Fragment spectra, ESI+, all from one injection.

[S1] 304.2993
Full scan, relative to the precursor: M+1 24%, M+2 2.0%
58.065:44[C3H8N+] 91.054:100[C7H7+] 92.058:36 142.021:24 249.858:22
Best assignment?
Ion formula C21H38N+; adduct and structure open. Class: Benzene and substituted derivatives. Confidence 1.00. It comes off at 61 s. CE 50.

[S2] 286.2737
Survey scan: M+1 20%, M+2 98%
57.070:22[C4H9+] 58.065:13[C3H8N+] 71.086:9[C5H11+] 86.060:51[C4H8NO+] 87.044:8[C4H7O2+ (loss of C13H29N)] 100.076:24[C5H10NO+ (loss of C12H26O)] 122.057:8 135.089:8 268.263:100[C17H34NO+ (loss of H2O)] 286.274:25[C17H36NO2+ precursor]
What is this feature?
C17H36NO2+; most likely C17H35NO2 as [M+H]+. No structure assigned. Confidence 0.88. It comes off at 57 s. CE 50.

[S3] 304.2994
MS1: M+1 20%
58.065:35[C3H8N+] 75.995:5 91.054:100[C7H7+] 197.247:5 208.882:5 212.238:26[C14H30N+ (loss of C7H8)] 304.300:72[C21H38N+ precursor]
Best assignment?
[M]+ of C21H38N: Benzododecinium, CCCCCCCCCCCC[N+](C)(C)Cc1ccccc1, or an isomer much like it. Class: Benzene and substituted derivatives. Confidence 0.97. It comes off at 58 s. CE 50.
Ranked candidates for C21H38N [M]+: Benzododecinium, CCCCCCCCCCCC[N+](C)(C)Cc1ccccc1: 0.97; other: 0.03

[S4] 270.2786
59.049:17[C3H7O+] 70.065:17[C4H8N+] 88.076:37[C4H10NO+ (loss of C13H26)] 95.086:18[C7H11+ (loss of C10H25NO)] 270.280:100[C17H36NO+ precursor]
Identity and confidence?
Ion formula C17H36NO+; adduct and structure open. Confidence 0.98. It comes off at 56 s. CE 50.
Ranked candidates for C17H35NO [M+H]+: Capsi-amide, CC(=O)NCCCCCCCCCCCCC(C)C: 0.14; 4-tridecylmorpholine, CCCCCCCCCCCCCN1CCOCC1: 0.04; other: 0.82

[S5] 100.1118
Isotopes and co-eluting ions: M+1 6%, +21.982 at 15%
50.939:13 55.054:31[C4H7+ (loss of C2H7N)] 74.051:18 83.086:50[C6H11+ (loss of NH3)] 89.921:15 100.112:100[C6H14N+ precursor]
What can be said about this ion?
Ion formula C6H14N+; adduct and structure open. Confidence 1.00. It comes off at 64 s. CE 50.

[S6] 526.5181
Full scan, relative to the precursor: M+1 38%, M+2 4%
57.070:23[C4H9+] 70.065:44 71.086:18[C5H11+] 88.076:34 89.060:23 102.092:26 103.847:12 270.278:80[C17H36NO+] 283.263:100[C18H35O2+] 414.102:14 469.278:13 526.520:90[C33H68NO3+ precursor]
Best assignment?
Ion formula C33H68NO3+; adduct and structure open. Confidence 0.98. It comes off at 51 s. CE 50.

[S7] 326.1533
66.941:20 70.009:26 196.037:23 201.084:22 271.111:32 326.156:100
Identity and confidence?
No annotation. It comes off at 54 s. CE 50.

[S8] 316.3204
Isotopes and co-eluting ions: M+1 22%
57.070:12[C4H9+] 70.065:17 71.085:4[C5H11+] 85.101:2[C6H13+] 88.076:19 98.112:1 102.091:4 106.086:14 218.744:1 274.139:1 298.311:7 298.348:1 316.321:100[C19H42NO2+ precursor]
Which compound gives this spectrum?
Ion formula C19H42NO2+; adduct and structure open. Confidence 1.00. It comes off at 61 s. CE 50.

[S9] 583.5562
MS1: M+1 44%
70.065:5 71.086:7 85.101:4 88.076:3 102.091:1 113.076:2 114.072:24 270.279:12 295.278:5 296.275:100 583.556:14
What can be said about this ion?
No confident match or formula. It comes off at 56 s. CE 50.

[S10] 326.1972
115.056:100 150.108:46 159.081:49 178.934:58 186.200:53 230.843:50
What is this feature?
Unassigned. It comes off at 58 s. CE 50.

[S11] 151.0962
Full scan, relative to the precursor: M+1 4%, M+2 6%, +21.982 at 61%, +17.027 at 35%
42.034:20 45.034:100[C2H5O+ (loss of C4H10O3)] 90.931:18 96.963:20 133.949:20
What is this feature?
Ion formula C6H15O4+; adduct and structure open. Confidence 1.00. It comes off at 68 s. CE 50.
Ranked candidates for C6H14O4 [M+H]+: Triethylene glycol, OCCOCCOCCO: 0.25; 2,4-dimethoxybutane-1,3-diol, COCC(O)C(CO)OC: 0.04; other: 0.71

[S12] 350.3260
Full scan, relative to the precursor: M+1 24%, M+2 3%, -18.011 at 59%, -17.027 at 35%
57.070:100[C4H9+] 71.085:65[C5H11+] 89.060:71 151.096:33[C6H15O4+ (loss of C13H29N)] 223.166:26
Which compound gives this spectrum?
C19H44NO4+; most likely C19H40O4 as [M+NH4]+. No structure assigned. Class: Organooxygen compounds. Confidence 0.96. It comes off at 53 s. CE 50.
Ranked candidates for C19H40O4 [M+NH4]+: 2-[2-(2-tridecoxyethoxy)ethoxy]ethanol, CCCCCCCCCCCCCOCCOCCOCCO: 0.46; 2-[2-[2-(11-methyldodecoxy)ethoxy]ethoxy]ethanol, CC(C)CCCCCCCCCCOCCOCCOCCO: 0.07; other: 0.47

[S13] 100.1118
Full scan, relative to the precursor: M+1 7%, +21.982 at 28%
55.054:22[C4H7+ (loss of C2H7N)] 61.960:5 83.086:26[C6H11+ (loss of NH3)] 100.112:100[C6H14N+ precursor]
Best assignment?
Ion formula C6H14N+; adduct and structure open. Confidence 1.00. It comes off at 59 s. CE 50.

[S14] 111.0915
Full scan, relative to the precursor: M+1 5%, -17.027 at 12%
44.934:2 70.065:20[C4H8N+ (loss of C2H3N)] 76.960:3 111.092:100[C6H11N2+ precursor]
Annotation?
Ion formula C6H11N2+; adduct and structure open. Confidence 0.99. It comes off at 63 s. CE 50.

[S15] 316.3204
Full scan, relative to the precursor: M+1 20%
57.070:84[C4H9+] 58.073:19 70.065:55 71.068:12 71.085:39[C5H11+] 72.089:10 85.101:17[C6H13+] 86.104:8 88.076:82 89.079:16 102.091:5 106.086:100 107.090:24 299.313:8
Which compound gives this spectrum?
Ion formula C19H42NO2+; adduct and structure open. Confidence 1.00. It comes off at 52 s. CE 50.

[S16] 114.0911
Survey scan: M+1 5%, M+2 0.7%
41.038:2[C3H5+ (loss of C3H7NO)] 42.034:2[C2H4N+ (loss of C4H8O)] 43.018:1[C2H3O+ (loss of C4H9N)] 44.013:3[CH2NO+ (loss of C5H10)] 44.047:1 44.049:7[C2H6N+ (loss of C4H6O)] 55.054:2[C4H7+ (loss of C2H5NO)] 69.070:5[C5H9+ (loss of CH3NO)] 72.081:2[C4H10N+ (loss of C2H2O)] 75.986:2 79.054:6[C6H7+ (loss of H2O + NH3)] 96.081:3[C6H10N+ (loss of H2O)] 97.065:2[C6H9O+ (loss of NH3)] 114.091:100[C6H12NO+ precursor]
What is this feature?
C6H11NO, seen as [M+H]+; assigned to Caprolactam, OC1=NCCCCC1. Class: Lactams. Confidence 0.95. It comes off at 61 s. CE 50.
Ranked candidates for C6H11NO [M+H]+: Caprolactam, OC1=NCCCCC1: 0.95; other: 0.05

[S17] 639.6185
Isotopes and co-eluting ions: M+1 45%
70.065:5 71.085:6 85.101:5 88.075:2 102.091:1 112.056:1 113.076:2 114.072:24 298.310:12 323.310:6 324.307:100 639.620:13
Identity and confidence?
No confident match or formula. It comes off at 55 s. CE 50.

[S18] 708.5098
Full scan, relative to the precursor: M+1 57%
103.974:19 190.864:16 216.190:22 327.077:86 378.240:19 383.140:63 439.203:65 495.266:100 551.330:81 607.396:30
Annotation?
No confident match or formula. It comes off at 65 s. CE 50.

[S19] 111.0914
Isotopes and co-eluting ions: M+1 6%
42.034:1[C2H4N+ (loss of C4H7N)] 52.033:1 70.065:16[C4H8N+ (loss of C2H3N)] 100.011:1 111.092:100[C6H11N2+ precursor]
Annotation?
Ion formula C6H11N2+; adduct and structure open. Confidence 0.99. It comes off at 58 s. CE 50.

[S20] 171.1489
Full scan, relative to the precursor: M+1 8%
46.065:100[C2H8N+ (loss of C7H11NO)] 55.054:40[C4H7+ (loss of C5H12N2O)] 72.044:86[C3H6NO+ (loss of C6H13N)] 89.071:49[C3H9N2O+ (loss of C6H10)] 171.150:60[C9H19N2O+ precursor]
What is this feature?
C9H19N2O+; most likely C9H18N2O as [M+H]+. No structure assigned. Class: Organic carbonic acids and derivatives. Confidence 0.99. It comes off at 64 s. CE 50.
Ranked candidates for C9H18N2O [M+H]+: 3-Cyclohexyl-1,1-dimethylurea, CN(C)C(=O)NC1CCCCC1: 0.19; other: 0.81

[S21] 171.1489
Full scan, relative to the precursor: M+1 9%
46.065:94[C2H8N+ (loss of C7H11NO)] 55.054:37[C4H7+ (loss of C5H12N2O)] 72.045:100[C3H6NO+ (loss of C6H13N)] 89.071:62[C3H9N2O+ (loss of C6H10)] 171.150:59[C9H19N2O+ precursor]
What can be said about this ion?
C9H18N2O, seen as [M+H]+; assigned to 3-Cyclohexyl-1,1-dimethylurea, CN(C)C(=O)NC1CCCCC1. Class: Organic carbonic acids and derivatives. Confidence 0.92. It comes off at 59 s. CE 50.
Ranked candidates for C9H18N2O [M+H]+: 3-Cyclohexyl-1,1-dimethylurea, CN(C)C(=O)NC1CCCCC1: 0.92; other: 0.08

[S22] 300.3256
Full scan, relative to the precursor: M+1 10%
57.070:46[C4H9+] 58.065:16[C3H8N+] 62.060:22[C2H8NO+] 71.085:10[C5H11+] 118.123:8[C6H16NO+ (loss of C13H26)] 244.264:41[C15H34NO+ (loss of C4H8)] 300.326:100[C19H42NO+ precursor]
What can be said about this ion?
Ion formula C19H42NO+; adduct and structure open. Confidence 1.00. It comes off at 54 s. CE 50.

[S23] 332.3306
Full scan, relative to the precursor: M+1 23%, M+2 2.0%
58.065:38[C3H8N+] 91.054:100[C7H7+] 199.837:1 240.269:24[C16H34N+ (loss of C7H8)] 332.331:63[C23H42N+ precursor]
What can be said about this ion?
[M]+ of C23H42N: Benzyl-dimethyl-tetradecylammonium, CCCCCCCCCCCCCC[N+](C)(C)Cc1ccccc1, or an isomer much like it. Class: Benzene and substituted derivatives. Confidence 0.97. It comes off at 64 s. CE 50.
Ranked candidates for C23H42N [M]+: Benzyl-dimethyl-tetradecylammonium, CCCCCCCCCCCCCC[N+](C)(C)Cc1ccccc1: 0.97; other: 0.03

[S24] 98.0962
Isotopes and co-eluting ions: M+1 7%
41.039:3 42.034:2 57.045:4 57.070:100[C4H9+ (loss of C2H3N)] 81.045:6
Annotation?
Ion formula C6H12N+; adduct and structure open. Confidence 0.99. It comes off at 54 s. CE 50.

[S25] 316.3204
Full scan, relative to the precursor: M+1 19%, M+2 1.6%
57.070:13[C4H9+] 58.915:2 70.065:15 71.086:5[C5H11+] 88.075:19 102.091:3 106.086:11 150.144:2 298.312:6 316.321:100[C19H42NO2+ precursor]
Which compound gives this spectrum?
Ion formula C19H42NO2+; adduct and structure open. Confidence 1.00. It comes off at 66 s. CE 50.

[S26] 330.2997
59.049:6[C3H7O+] 86.105:5 87.044:100[C4H7O2+] 89.060:6 172.989:5 330.300:10[C19H40NO3+ precursor]
Annotation?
Ion formula C19H40NO3+; adduct and structure open. Confidence 0.98. It comes off at 56 s. CE 50.

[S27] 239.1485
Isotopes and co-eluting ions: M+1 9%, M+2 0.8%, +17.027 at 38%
59.049:5[C3H7O+ (loss of C7H16O5)] 70.985:4 89.060:100[C4H9O2+ (loss of C6H14O4)] 130.086:5 133.086:20[C6H13O3+ (loss of C4H10O3)]
What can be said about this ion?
C10H23O6+; most likely C10H22O6 as [M+H]+. No structure assigned. Confidence 0.90. It comes off at 62 s. CE 50.
Ranked candidates for C10H22O6 [M+H]+: pentaethylene glycol, OCCOCCOCCOCCOCCO: 0.36; other: 0.64

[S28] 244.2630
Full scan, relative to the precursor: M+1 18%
57.070:100[C4H9+ (loss of C11H25NO)] 57.925:9 58.073:26 62.060:84[C2H8NO+ (loss of C13H26)] 71.086:32[C5H11+ (loss of C10H23NO)] 72.081:12[C4H10N+ (loss of C11H24O)] 86.104:15 227.256:38
Which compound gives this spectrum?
C15H34NO+; most likely C15H33NO as [M+H]+. No structure assigned. Confidence 0.90. It comes off at 56 s. CE 50.
Ranked candidates for C15H33NO [M+H]+: 2-(tridecan-2-ylamino)ethanol, CCCCCCCCCCCC(C)NCCO: 0.31; other: 0.69

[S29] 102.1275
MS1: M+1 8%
56.049:5 58.065:8[C3H8N+ (loss of C3H8)] 72.081:7[C4H10N+ (loss of C2H6)] 74.096:12[C4H12N+ (loss of C2H4)] 102.128:100[C6H16N+ precursor]
Identity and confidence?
C6H16N+; most likely C6H15N as [M+H]+. No structure assigned. Class: Organonitrogen compounds. Confidence 0.92. It comes off at 63 s. CE 50.
Ranked candidates for C6H15N [M+H]+: Triethylamine, CCN(CC)CC: 0.45; other: 0.55

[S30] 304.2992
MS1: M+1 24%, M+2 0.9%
58.065:36[C3H8N+] 59.077:3 67.970:3 74.099:3 91.054:100[C7H7+] 203.054:4 212.237:28[C14H30N+ (loss of C7H8)] 304.300:79[C21H38N+ precursor]
What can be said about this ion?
[M]+ of C21H38N: Benzododecinium, CCCCCCCCCCCC[N+](C)(C)Cc1ccccc1, or an isomer much like it. Class: Benzene and substituted derivatives. Confidence 0.97. It comes off at 65 s. CE 50.
Ranked candidates for C21H38N [M]+: Benzododecinium, CCCCCCCCCCCC[N+](C)(C)Cc1ccccc1: 0.97; other: 0.03

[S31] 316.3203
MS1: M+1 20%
57.070:31[C4H9+] 70.065:18 71.085:13[C5H11+] 74.060:1 85.101:6[C6H13+] 88.076:26 104.069:1 106.086:35 134.081:1 182.990:1 201.084:1 214.786:1 298.306:1 316.321:100[C19H42NO2+ precursor]
What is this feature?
Ion formula C19H42NO2+; adduct and structure open. Confidence 1.00. It comes off at 51 s. CE 50.

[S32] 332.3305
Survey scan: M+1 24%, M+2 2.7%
58.065:41[C3H8N+] 91.054:100[C7H7+] 240.268:28[C16H34N+ (loss of C7H8)] 332.332:50[C23H42N+ precursor]
Which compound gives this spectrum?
[M]+ of C23H42N: Benzyl-dimethyl-tetradecylammonium, CCCCCCCCCCCCCC[N+](C)(C)Cc1ccccc1, or an isomer much like it. Class: Benzene and substituted derivatives. Confidence 0.97. It comes off at 59 s. CE 50.
Ranked candidates for C23H42N [M]+: Benzyl-dimethyl-tetradecylammonium, CCCCCCCCCCCCCC[N+](C)(C)Cc1ccccc1: 0.97; other: 0.03

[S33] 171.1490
46.065:100[C2H8N+ (loss of C7H11NO)] 72.045:87[C3H6NO+ (loss of C6H13N)] 89.071:48[C3H9N2O+ (loss of C6H10)] 171.149:32[C9H19N2O+ precursor]
Identity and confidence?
C9H18N2O, seen as [M+H]+; assigned to 3-Cyclohexyl-1,1-dimethylurea, CN(C)C(=O)NC1CCCCC1. Class: Organic carbonic acids and derivatives. Confidence 0.90. It comes off at 55 s. CE 50.
Ranked candidates for C9H18N2O [M+H]+: 3-Cyclohexyl-1,1-dimethylurea, CN(C)C(=O)NC1CCCCC1: 0.90; other: 0.10

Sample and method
Instrument: Thermo Orbitrap Exploris 240
Run type: blank
Study: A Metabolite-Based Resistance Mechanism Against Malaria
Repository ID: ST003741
